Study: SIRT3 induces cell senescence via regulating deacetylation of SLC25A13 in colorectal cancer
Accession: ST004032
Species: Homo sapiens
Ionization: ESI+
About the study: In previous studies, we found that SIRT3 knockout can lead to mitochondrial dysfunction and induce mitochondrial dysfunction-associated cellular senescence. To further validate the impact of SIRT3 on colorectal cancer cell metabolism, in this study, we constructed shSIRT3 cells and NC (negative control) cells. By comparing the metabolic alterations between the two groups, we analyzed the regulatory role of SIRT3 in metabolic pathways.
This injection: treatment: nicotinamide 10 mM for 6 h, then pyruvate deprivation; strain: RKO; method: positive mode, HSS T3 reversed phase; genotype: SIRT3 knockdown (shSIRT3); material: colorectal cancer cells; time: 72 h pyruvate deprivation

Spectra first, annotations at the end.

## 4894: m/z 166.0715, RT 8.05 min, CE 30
* 110.0348 -> 1 "C4H4N3O+ loss of C2H4N2"
* 120.0806 -> 1
* 128.0449 -> 1
* 149.0451 -> 6 "C6H5N4O+ loss of NH3"
* 153.0400 -> 1
* 166.0716 -> 100 "C6H8N5O+ (precursor)"
## 4911: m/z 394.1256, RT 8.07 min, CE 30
* 70.0656 -> 3
* 76.0219 -> 28 "C2H6NS+"
* 84.0446 -> 17 "C4H6NO+"
* 104.0706 -> 5 "C4H10NO2+"
* 116.0162 -> 10 "C4H6NOS+"
* 128.0702 -> 4
* 130.0494 -> 6 "C5H8NO3+"
* 136.0614 -> 4
* 142.0315 -> 41 "C6H8NOS+"
* 142.0857 -> 7 "C7H12NO2+"
* 144.0107 -> 7 "C5H6NO2S+"
* 156.0648 -> 100 "C7H10NO3+"
* 157.0684 -> 6
* 162.0212 -> 28 "C5H8NO3S+"
* 170.0262 -> 24 "C7H8NO2S+"
* 170.0802 -> 6 "C8H12NO3+"
* 179.0476 -> 33
* 184.0596 -> 22 "C8H10NO4+"
* 188.0910 -> 3
* 199.0527 -> 6 "C8H11N2O2S+"
* 216.0856 -> 28 "C9H14NO5+"
* 227.0469 -> 4
* 245.0577 -> 30
* 273.0523 -> 3
* 291.0630 -> 21 "C10H15N2O6S+"
* 319.0942 -> 13 "C12H19N2O6S+ loss of C2H5NO2"
* 334.1053 -> 3
* 394.1255 -> 25 "C14H24N3O8S+ (precursor)"
## 4912: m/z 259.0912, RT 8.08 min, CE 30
* 57.0341 -> 5 "C3H5O+"
* 70.0655 -> 5
* 72.0811 -> 6
* 73.0288 -> 4 "C3H5O2+"
* 84.0446 -> 6 "C4H6NO+"
* 84.0810 -> 4
* 85.0286 -> 5 "C4H5O2+"
* 86.0967 -> 12
* 97.0286 -> 3 "C5H5O2+"
* 113.0343 -> 8
* 115.0387 -> 4 "C5H7O3+"
* 127.0498 -> 100 "C5H7N2O2+"
* 128.0535 -> 4
* 129.1017 -> 4
* 130.0494 -> 3
* 133.0491 -> 7 "C5H9O4+"
## 4921: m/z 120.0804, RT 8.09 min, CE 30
* 91.0544 -> 2 "C7H7+ loss of CH3N"
* 93.0700 -> 8 "C7H9+ loss of HCN"
* 95.0494 -> 1
* 103.0542 -> 28 "C8H7+ loss of NH3"
* 104.0575 -> 2
* 118.0648 -> 1
* 120.0805 -> 100 "C8H10N+ (precursor)"
## 4929: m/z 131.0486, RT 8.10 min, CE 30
* 85.0480 -> 3
* 86.0967 -> 4
* 103.0542 -> 100 "C8H7+ loss of CO"
* 104.0575 -> 7
* 131.0484 -> 4 "C9H7O+ (precursor)"
## 4939: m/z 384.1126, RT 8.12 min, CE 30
* 102.0913 -> 17
* 123.1165 -> 3
* 136.0611 -> 4
* 162.0765 -> 5
* 188.0554 -> 2 "C7H10NO5+"
* 192.0506 -> 3
* 202.1063 -> 4
* 206.0662 -> 4
* 234.0609 -> 7
* 252.0715 -> 100
* 253.0743 -> 8
* 384.1129 -> 25 "C14H18N5O8+ (precursor)"
## 4946: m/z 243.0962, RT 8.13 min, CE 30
* 58.0657 -> 9 "C3H8N+"
* 62.0606 -> 17 "C2H8NO+"
* 70.0656 -> 9 "C4H8N+"
* 81.0702 -> 13 "C6H9+"
* 84.0447 -> 16 "C4H6NO+"
* 84.0810 -> 19 "C5H10N+"
* 85.0651 -> 6 "C5H9O+"
* 86.0967 -> 21 "C5H12N+"
* 99.0442 -> 4 "C5H7O2+"
* 102.0913 -> 100 "C5H12NO+"
* 103.0949 -> 5
* 114.0549 -> 11 "C5H8NO2+"
* 117.0544 -> 8 "C5H9O3+"
* 123.1165 -> 38 "C9H15+"
* 124.1197 -> 6
* 127.0498 -> 18 "C5H7N2O2+"
* 129.1018 -> 4 "C6H13N2O+"
* 130.0495 -> 6 "C5H8NO3+"
* 132.1016 -> 11
* 152.0699 -> 6 "C8H10NO2+ loss of C2H5NO3"
* 180.0647 -> 41 "C9H10NO3+ loss of CH5NO2"
* 193.1380 -> 12
* 197.0908 -> 5
* 197.1276 -> 16
* 197.1638 -> 10
* 198.0908 -> 9
* 202.1067 -> 10
* 226.0699 -> 11 "C10H12NO5+ loss of NH3"
## 4948: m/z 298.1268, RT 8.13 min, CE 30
* 84.0447 -> 3
* 91.0544 -> 13 "C7H7+"
* 115.0385 -> 3
* 120.0805 -> 25 "C8H10N+"
* 130.0646 -> 6 "C9H8N+"
* 131.0484 -> 4 "C9H7O+"
* 131.0572 -> 11
* 132.0802 -> 14 "C9H10N+"
* 144.0800 -> 6 "C10H10N+"
* 152.0560 -> 9
* 156.0801 -> 9 "C11H10N+"
* 166.0718 -> 40
* 166.0854 -> 7 "C9H12NO2+"
* 174.0905 -> 12 "C11H12NO+"
* 178.0853 -> 6 "C10H12NO2+"
* 198.0904 -> 11 "C13H12NO+"
* 216.1009 -> 23 "C13H14NO2+ loss of CH6O4"
* 220.0958 -> 14 "C12H14NO3+ loss of C2H6O3"
* 232.0957 -> 4 "C13H14NO3+ loss of CH6O3"
* 234.1113 -> 74 "C13H16NO3+ loss of CH2O2 + H2O"
* 235.1145 -> 9
* 244.0956 -> 9 "C14H14NO3+ loss of 3 H2O"
* 252.1213 -> 10
* 262.1060 -> 77 "C14H16NO4+ loss of 2 H2O"
* 263.1093 -> 10
* 280.1165 -> 100 "C14H18NO5+ loss of H2O"
* 281.1198 -> 14
* 298.1284 -> 8 "C14H20NO6+ (precursor)"
## 4966: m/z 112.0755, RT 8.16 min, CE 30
* 67.0548 -> 2
* 69.0340 -> 100 "C4H5O+ loss of C2H5N"
* 69.0704 -> 5 "C5H9+ loss of HNCO"
* 70.0292 -> 10 "C3H4NO+ loss of C3H6"
* 70.0373 -> 3
* 82.0654 -> 3
* 84.0811 -> 25 "C5H10N+ loss of CO"
* 89.0022 -> 4
* 96.0081 -> 6
* 98.0073 -> 4
* 112.0756 -> 65 "C6H10NO+ (precursor)"
## 4968: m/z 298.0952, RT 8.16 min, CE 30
* 61.0112 -> 4 "C2H5S+"
* 136.0612 -> 100 "C5H6N5+ protonated adenine"
* 137.0656 -> 4
* 145.0311 -> 3 "C6H9O2S+"
* 163.0414 -> 2 "C6H11O3S+ from *C1OC(CSC)C(O)C1O"
* 234.1112 -> 4
* 262.1060 -> 4
* 280.1164 -> 6
* 298.0954 -> 8 "C11H16N5O3S+ (precursor)"
## 4975: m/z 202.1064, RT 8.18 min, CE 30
* 57.0705 -> 4 "C4H9+"
* 67.9558 -> 2
* 69.0703 -> 6 "C5H9+"
* 70.0292 -> 3 "C3H4NO+"
* 72.0448 -> 10 "C3H6NO+"
* 73.0288 -> 8 "C3H5O2+"
* 85.0651 -> 5 "C5H9O+"
* 86.0966 -> 10 "C5H12N+"
* 87.0807 -> 4 "C5H11O+"
* 90.0551 -> 3 "C3H8NO2+"
* 95.0492 -> 6 "C6H7O+"
* 98.0237 -> 19 "C4H4NO2+"
* 100.0394 -> 10 "C4H6NO2+"
* 103.0753 -> 3 "C5H11O2+ loss of C4H5NO2"
* 113.0596 -> 4 "C6H9O2+ loss of C3H7NO2"
* 116.0340 -> 25 "C4H6NO3+ loss of C5H10O"
* 124.0753 -> 17 "C7H10NO+ loss of C2H6O3"
* 132.1014 -> 6 "C6H14NO2+ loss of C3H2O2"
* 142.0857 -> 22 "C7H12NO2+ loss of C2H4O2"
* 145.0491 -> 2 "C6H9O4+ loss of C3H7N"
* 156.1013 -> 3 "C8H14NO2+ loss of CH2O2"
* 156.1377 -> 3
* 160.0961 -> 12 "C7H14NO3+ loss of C2H2O"
* 166.0855 -> 3 "C9H12NO2+ loss of 2 H2O"
* 174.1118 -> 5 "C8H16NO3+ loss of CO"
* 184.0960 -> 33 "C9H14NO3+ loss of H2O"
* 185.0993 -> 2
* 202.1064 -> 100 "C9H16NO4+ (precursor)"
## 4981: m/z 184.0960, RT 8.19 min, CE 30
* 57.0705 -> 3 "C4H9+"
* 67.0547 -> 3 "C5H7+"
* 69.0704 -> 3 "C5H9+"
* 73.0287 -> 2
* 85.0650 -> 3
* 86.0967 -> 6 "C5H12N+ loss of C4H2O3"
* 95.0492 -> 15 "C6H7O+ loss of C3H7NO2"
* 96.0808 -> 2
* 112.0755 -> 2
* 113.0596 -> 8 "C6H9O2+ loss of C3H5NO"
* 117.9795 -> 4
* 124.0753 -> 74 "C7H10NO+ loss of C2H4O2"
* 125.0787 -> 3
* 131.0697 -> 3 "C6H11O3+ loss of C3H3N"
* 142.0856 -> 18 "C7H12NO2+ loss of C2H2O"
* 156.1013 -> 2
* 166.0855 -> 15 "C9H12NO2+ loss of H2O"
* 184.0960 -> 100 "C9H14NO3+ (precursor)"
## 4986: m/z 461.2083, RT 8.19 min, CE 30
* 70.0656 -> 12 "C4H8N+"
* 72.0812 -> 7 "C4H10N+"
* 84.0446 -> 2
* 84.0811 -> 5 "C5H10N+"
* 86.0966 -> 11 "C5H12N+"
* 112.0369 -> 2
* 123.1164 -> 2
* 129.1018 -> 4 "C6H13N2O+"
* 153.0517 -> 2
* 202.1062 -> 5 "C9H16NO4+"
* 224.0887 -> 3
* 242.0987 -> 100 "C9H17NNaO5+"
* 243.1024 -> 7
* 262.1274 -> 3
* 444.2228 -> 5
## 4988: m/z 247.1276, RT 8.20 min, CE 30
* 56.0500 -> 3
* 69.0703 -> 7 "C5H9+"
* 70.0292 -> 7 "C3H4NO+"
* 72.0811 -> 5 "C4H10N+"
* 74.0240 -> 4
* 86.0966 -> 100 "C5H12N+"
* 87.1000 -> 5
* 88.0395 -> 59 "C3H6NO2+"
* 88.0760 -> 5 "C4H10NO+"
* 102.0549 -> 25 "C4H8NO2+"
* 110.0236 -> 7 "C5H4NO2+"
* 113.1073 -> 3
* 132.1014 -> 96 "C6H14NO2+"
* 133.1050 -> 5
* 138.0909 -> 3
* 141.1016 -> 27 "C7H13N2O+"
* 156.1012 -> 5 "C8H14NO2+ loss of C2H5NO3"
* 166.0855 -> 28 "C9H12NO2+ loss of CH7NO3"
* 167.0892 -> 3
* 183.1117 -> 10 "C9H15N2O2+ loss of CH2O2 + H2O"
* 184.0964 -> 7 "C9H14NO3+ loss of CH5NO2"
* 187.1067 -> 25 "C8H15N2O3+ loss of C2H4O2"
* 201.1223 -> 77 "C9H17N2O3+ loss of CH2O2"
* 202.1264 -> 7
* 212.0906 -> 29 "C10H14NO4+ loss of H2O + NH3"
* 213.0947 -> 3
* 229.1173 -> 12 "C10H17N2O4+ loss of H2O"
* 247.1282 -> 32 "C10H19N2O5+ (precursor)"
## 5002: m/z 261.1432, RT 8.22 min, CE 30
* 56.0501 -> 3 "C3H6N+"
* 69.0703 -> 3
* 70.0656 -> 3
* 72.0448 -> 5
* 84.0447 -> 29 "C4H6NO+"
* 86.0967 -> 100 "C5H12N+"
* 87.1000 -> 4
* 88.0218 -> 12
* 99.0554 -> 5
* 102.0550 -> 18 "C4H8NO2+"
* 114.0371 -> 3
* 116.0703 -> 3
* 130.0494 -> 16 "C5H8NO3+"
* 132.0472 -> 13
* 132.1015 -> 77 "C6H14NO2+"
* 133.1050 -> 4
* 142.0856 -> 8
* 144.0803 -> 3
* 159.0579 -> 9
* 159.0911 -> 3
* 170.1167 -> 4 "C9H16NO2+ loss of C2H5NO3"
* 175.0527 -> 3
* 184.0961 -> 7
* 198.1116 -> 19 "C10H16NO3+ loss of CH5NO2"
* 215.1369 -> 3
* 243.1127 -> 5
* 244.1169 -> 17 "C11H18NO5+ loss of NH3"
* 245.0893 -> 5
## 5009: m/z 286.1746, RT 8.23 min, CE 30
* 70.0656 -> 92 "C4H8N+"
* 71.0689 -> 3
* 84.0447 -> 2 "C4H6NO+"
* 86.0603 -> 5
* 86.0967 -> 15 "C5H12N+"
* 100.0758 -> 2
* 116.0704 -> 12 "C5H10NO2+"
* 127.0499 -> 4
* 127.0862 -> 100 "C6H11N2O+"
* 128.0701 -> 3
* 128.0898 -> 6
* 132.1015 -> 3 "C6H14NO2+"
* 143.1171 -> 4
* 152.0561 -> 3
* 155.0808 -> 73 "C7H11N2O2+"
* 156.0649 -> 6
* 156.0845 -> 4
* 168.1376 -> 8
* 184.0593 -> 2
* 202.1064 -> 3
* 229.1536 -> 27 "C11H21N2O3+ loss of C2H3NO"
* 230.1567 -> 3
* 240.1330 -> 4
* 240.1696 -> 2
* 269.1490 -> 3
* 286.1748 -> 20 "C13H24N3O4+ (precursor)"
## 5019: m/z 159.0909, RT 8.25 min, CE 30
* 55.9350 -> 11
* 72.0449 -> 2
* 72.9375 -> 2
* 88.9686 -> 2
* 90.9478 -> 2
* 107.9503 -> 2
* 113.9635 -> 2
* 114.9713 -> 1
* 117.0569 -> 1
* 117.9593 -> 3
* 118.0649 -> 12 "C8H8N+ loss of C2H3N"
* 125.9606 -> 2
* 128.9503 -> 15
* 130.0646 -> 8 "C9H8N+ loss of CH3N"
* 132.0803 -> 49 "C9H10N+ loss of HCN"
* 133.0836 -> 3
* 135.9448 -> 7
* 135.9692 -> 2
* 142.0645 -> 6 "C10H8N+ loss of NH3"
* 146.9606 -> 9
* 153.9551 -> 6
* 159.0910 -> 100 "C10H11N2+ (precursor)"
## 5027: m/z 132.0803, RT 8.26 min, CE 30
* 67.8992 -> 3
* 84.0447 -> 1
* 86.0966 -> 13
* 90.0550 -> 2
* 105.0697 -> 4 "C8H9+ loss of HCN"
* 115.0540 -> 6 "C9H7+ loss of NH3"
* 117.0571 -> 19 "C8H7N+•"
* 118.0606 -> 1
* 130.0645 -> 3
* 132.0803 -> 100 "C9H10N+ (precursor)"
## 5028: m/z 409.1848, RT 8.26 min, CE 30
* 70.0656 -> 46 "C4H8N+"
* 72.0811 -> 11 "C4H10N+"
* 84.0446 -> 17 "C4H6NO+"
* 84.0810 -> 14 "C5H10N+"
* 86.0966 -> 43 "C5H12N+"
* 88.0396 -> 4 "C3H6NO2+"
* 102.0547 -> 13 "C4H8NO2+"
* 116.0702 -> 4
* 120.0803 -> 28 "C8H10N+"
* 129.1019 -> 16 "C6H13N2O+"
* 130.0492 -> 8 "C5H8NO3+"
* 136.0608 -> 5 "C4H10NO4+"
* 136.0750 -> 8 "C8H10NO+"
* 146.0595 -> 13 "C9H8NO+"
* 153.1019 -> 3
* 159.0902 -> 3
* 166.0858 -> 21 "C9H12NO2+"
* 181.0598 -> 10 "C8H9N2O3+"
* 182.0808 -> 3
* 188.0696 -> 100 "C11H10NO2+"
* 189.0730 -> 11
* 199.0708 -> 5 "C8H11N2O4+"
* 200.1379 -> 3
* 201.1224 -> 30 "C9H17N2O3+"
* 205.0964 -> 40 "C11H13N2O2+"
* 213.1220 -> 5
* 217.0802 -> 20
* 245.0753 -> 5
## 5031: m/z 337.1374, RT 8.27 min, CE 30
* 70.0656 -> 10 "C4H8N+"
* 120.0805 -> 18 "C8H10N+"
* 123.1165 -> 8 "C9H15+"
* 130.0647 -> 21 "C9H8N+"
* 132.0803 -> 17 "C9H10N+"
* 142.0494 -> 10 "C6H8NO3+"
* 144.0802 -> 13 "C10H10N+"
* 146.0594 -> 31 "C9H8NO+"
* 156.0802 -> 16 "C11H10N+"
* 166.0856 -> 17 "C9H12NO2+"
* 168.0800 -> 11 "C12H10N+"
* 183.0903 -> 8
* 188.0543 -> 22 "C7H10NO5+"
* 188.0700 -> 100 "C11H10NO2+"
* 189.0729 -> 10
* 202.0857 -> 15 "C12H12NO2+"
* 210.0898 -> 8
* 228.1033 -> 11
* 229.0961 -> 79 "C13H13N2O2+"
* 246.1112 -> 17 "C14H16NO3+ loss of C2H5NO3"
* 271.1066 -> 15 "C15H15N2O3+ loss of CH6O3"
* 273.1216 -> 12
* 283.1065 -> 11 "C16H15N2O3+ loss of 3 H2O"
* 301.1167 -> 33
* 302.0997 -> 51
* 303.1034 -> 8
* 319.1273 -> 49 "C16H19N2O5+ loss of H2O"
* 337.1384 -> 13 "C16H21N2O6+ (precursor)"
## 5039: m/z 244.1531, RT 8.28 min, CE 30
* 60.0813 -> 5 "C3H10N+"
* 69.0703 -> 4 "C5H9+"
* 83.0494 -> 13 "C5H7O+"
* 84.0809 -> 2
* 85.0286 -> 100 "C4H5O2+"
* 86.0319 -> 2
* 86.0966 -> 87 "C5H12N+"
* 101.0598 -> 4
* 114.0548 -> 2
* 132.1015 -> 3
* 142.0316 -> 14
* 142.0482 -> 2
* 144.1011 -> 3
* 152.0699 -> 12
* 169.0854 -> 2
* 170.0261 -> 5
* 180.0647 -> 51
* 181.0683 -> 5
* 185.0800 -> 35 "C9H13O4+ loss of C3H9N"
* 186.0829 -> 2
* 198.0753 -> 11
* 198.1118 -> 6 "C10H16NO3+ loss of C2H6O"
* 226.0700 -> 7
* 244.1531 -> 40 "C12H22NO4+ (precursor)"
## 5065: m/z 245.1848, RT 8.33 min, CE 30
* 57.0705 -> 3
* 60.0813 -> 10 "C3H10N+"
* 85.0287 -> 100 "C4H5O2+"
* 85.0650 -> 3
* 86.0967 -> 34 "C5H12N+"
* 144.1015 -> 2
* 187.0957 -> 25
* 245.1844 -> 2 "C12H25N2O3+ (precursor)"

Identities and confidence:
4894 (166.0715): Ion C6H8N5O+, likely [M+H]+ of C6H7N5O; structure open. Confidence 0.92.
Structure candidates for C6H7N5O [M+H]+, most likely first: 1-Methylguanine, Cn1c(N)nc2nc[nH]c2c1=O, p=44%; 9-Methylguanine, Cn1cnc2c(O)nc(N)nc21, p=7%; 6-amino-7-methyl-1H-purin-2-one, Cn1cnc2nc(=O)[nH]c(N)c21, p=3%; something else, p=46%
4911 (394.1256): Ion C14H24N3O8S+, likely [M+H]+ of C14H23N3O8S; structure open.
Structure candidates for C14H23N3O8S [M+H]+, most likely first: COC(=O)C(C)NC(CCC(=O)NC(CS)C(=O)NCC(=O)O)C(=O)O (in silico), p=12%; CC(CC(=O)O)NC(CCC(=O)NC(CS)C(=O)NCC(=O)O)C(=O)O (in silico), p=4%; something else, p=84%
4912 (259.0912): [M+H]+ of C10H14N2O6. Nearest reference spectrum 5-Methyluridine, Cc1cn(C2OC(CO)C(O)C2O)c(=O)[nH]c1=O; the fit is partial, so an isomer is as likely.
4921 (120.0804): Composition C8H10N+; not identified further. May be an in-source fragment.
4929 (131.0486): Composition C9H7O+; not identified further. Confidence 1.00.
Structure candidates for C9H8O2 [M+H-H2O]+, most likely first: Cinnamic acid, O=C(O)C=Cc1ccccc1, p=30%; something else, p=70%
4939 (384.1126): Level 3: C14H17N5O8 | [M+H]+ | S-N6-succinyladenosine or isomer | O=C(O)CC(Nc1ncnc2c1ncn2C1OC(CO)C(O)C1O)C(=O)O
4946 (243.0962): Ion C10H15N2O5+, likely [M+H]+ of C10H14N2O5; structure open. Confidence 0.72.
Structure candidates for C10H14N2O5 [M+H]+, most likely first: Thymidine, Cc1cn(C2CC(O)C(CO)O2)c(=O)[nH]c1=O, p=12%; something else, p=88%
4948 (298.1268): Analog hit: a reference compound | O=CC(NC(Cc1ccccc1)C(=O)O)C(O)C(O)C(O)CO | [M+H]+ | delta -30.0106 | -CH2O. So [M+H]+ of C14H19NO6. The scaffold is a hypothesis.
4966 (112.0755): Composition C6H10NO+; not identified further. Class: Pyrrolidines.
4968 (298.0952): Neutral formula C11H15N5O3S ([M+H]+); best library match 5'-methylthioadenosine, SMILES CSCC1OC(n2cnc3c(N)ncnc32)C(O)C1O.
4975 (202.1064): Composition C9H16NO4+; not identified further. Confidence 1.00.
4981 (184.0960): Composition C9H14NO3+; not identified further. Confidence 0.99.
4986 (461.2083): Composition C18H34N2NaO10+; not identified further.
4988 (247.1276): Ion C10H19N2O5+, likely [M+H]+ of C10H18N2O5; structure open.
Structure candidates for C10H18N2O5 [M+H]+, most likely first: beta-Aspartylleucine, CC(C)CC(NC(=O)CC(N)C(=O)O)C(=O)O, p=43%; Asp-Ile, CCC(C)C(NC(=O)C(N)CC(=O)O)C(=O)O, p=3%; something else, p=54%
5002 (261.1432): Tentative: gamma-Glutamylleucine (C11H20N2O5, [M+H]+), CC(C)CC(N=C(O)CCC(N)C(=O)O)C(=O)O, or a close isomer.
5009 (286.1746): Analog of diprotin A (CCC(C)C(N)C(=O)N1CCCC1C(=O)NC(C(=O)O)C(C)CC); mass difference -56.0626, -C4H8. Ion C13H24N3O4+, neutral C13H23N3O4. Treat the relationship as a lead only.
5019 (159.0909): Composition C10H11N2+; not identified further.
5027 (132.0803): Composition C9H10N+; not identified further. Confidence 1.00.
5028 (409.1848): Composition C22H25N4O4+; not identified further. Class: Carboxylic acids and derivatives.
Structure candidates, most likely first: Tryptophan, NC(Cc1c[nH]c2ccccc12)C(=O)O as [2M+H]+, p=25%; NCC(=O)NC(Cc1ccccc1)C(=O)NC(Cc1c[nH]c2ccccc12)C(=O)O as [M+H]+, p=9%; something else, p=66%
5031 (337.1374): Ion C16H21N2O6+, likely [M+H]+ of C16H20N2O6; structure open.
Structure candidates for C16H20N2O6 [M+H]+, most likely first: NC(Cc1cn(C2OCC(O)C(O)C2O)c2ccccc12)C(=O)O, p=8%; NC(Cc1c(C2OCC(O)C(O)C2O)[nH]c2ccccc12)C(=O)O, p=8%; NC(Cc1cn(C2OC(CO)C(O)C2O)c2ccccc12)C(=O)O (in silico), p=5%; O=C(O)C1Cc2c([nH]c3ccccc23)C(C(O)C(O)C(O)CO)N1, p=5%; something else, p=74%
5039 (244.1531): [M+H]+ of CAR 5:1, C12H21NO4 (rule-based lipid annotation). The chain is known only by its carbons and double bonds.
5065 (245.1848): Composition C12H25N2O3+; not identified further.
